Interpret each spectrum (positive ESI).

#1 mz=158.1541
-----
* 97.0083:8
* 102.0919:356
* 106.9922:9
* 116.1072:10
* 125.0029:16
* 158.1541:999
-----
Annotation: Likely formula C9H19NO ([M+H]+, ion C9H20NO+). Confidence 0.92. RT = 8.1 min.
Fragment ions: 102.0919: C5H12NO+ (C4H8 lost) | 158.1541: C9H20NO+ precursor

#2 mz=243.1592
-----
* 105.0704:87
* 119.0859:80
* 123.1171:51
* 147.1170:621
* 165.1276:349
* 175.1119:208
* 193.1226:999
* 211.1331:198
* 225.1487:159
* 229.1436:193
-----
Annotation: The ion is C13H23O4+. Confidence 1.00. RT = 8.3 min.
Fragment ions: 105.0704: C8H9+ (C5H14O4 lost) | 119.0859: C9H11+ (C4H12O4 lost) | 123.1171: C9H15+ (C4H8O4 lost) | 147.1170: C11H15+ (C2H8O4 lost) | 165.1276: C11H17O+ (C2H6O3 lost) | 175.1119: C12H15O+ (CH8O3 lost) | 193.1226: C12H17O2+ (CH6O2 lost) | 211.1331: C12H19O3+ (CH4O lost) | 225.1487: C13H21O3+ (H2O lost) | 229.1436: C12H21O4+ (CH2 lost)

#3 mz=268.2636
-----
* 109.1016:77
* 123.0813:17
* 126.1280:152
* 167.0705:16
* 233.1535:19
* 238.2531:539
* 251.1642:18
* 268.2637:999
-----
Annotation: The ion is C17H34NO+. Confidence 1.00. RT = 8.4 min.
Fragment ions: 109.1016: C8H13+ (C9H21NO lost) | 126.1280: C8H16N+ (C9H18O lost) | 238.2531: C16H32N+ (CH2O lost) | 268.2637: C17H34NO+ precursor

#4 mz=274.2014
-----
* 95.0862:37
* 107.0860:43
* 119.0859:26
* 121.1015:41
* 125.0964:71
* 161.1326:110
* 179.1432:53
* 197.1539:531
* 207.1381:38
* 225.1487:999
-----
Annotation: The ion is C14H28NO4+. Confidence 1.00. RT = 8.4 min.
Fragment ions: 107.0860: C8H11+ (C6H17NO4 lost) | 121.1015: C9H13+ (C5H15NO4 lost) | 125.0964: C8H13O+ (C6H15NO3 lost) | 161.1326: C12H17+ (C2H11NO4 lost) | 179.1432: C12H19O+ (C2H9NO3 lost) | 197.1539: C12H21O2+ (C2H7NO2 lost) | 225.1487: C13H21O3+ (CH7NO lost)

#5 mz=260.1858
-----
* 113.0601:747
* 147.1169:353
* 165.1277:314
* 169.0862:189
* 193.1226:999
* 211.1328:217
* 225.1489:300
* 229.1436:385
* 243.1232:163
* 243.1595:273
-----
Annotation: The ion is C13H26NO4+. Confidence 1.00. RT = 8.4 min.
Fragment ions: 113.0601: C6H9O2+ (C7H17NO2 lost) | 147.1169: C11H15+ (C2H11NO4 lost) | 165.1277: C11H17O+ (C2H9NO3 lost) | 193.1226: C12H17O2+ (CH9NO2 lost) | 211.1328: C12H19O3+ (CH7NO lost) | 225.1489: C13H21O3+ (H2O + NH3 lost) | 229.1436: C12H21O4+ (CH5N lost) | 243.1595: C13H23O4+ (NH3 lost)

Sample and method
Source given for the study: environmental samples
Mass spectrometer: Q Exactive
This injection: method: acidic mobile phase; setting: surface seawater, pier; material: seawater dissolved organic matter
Dataset: 2D-DOM I
Tags: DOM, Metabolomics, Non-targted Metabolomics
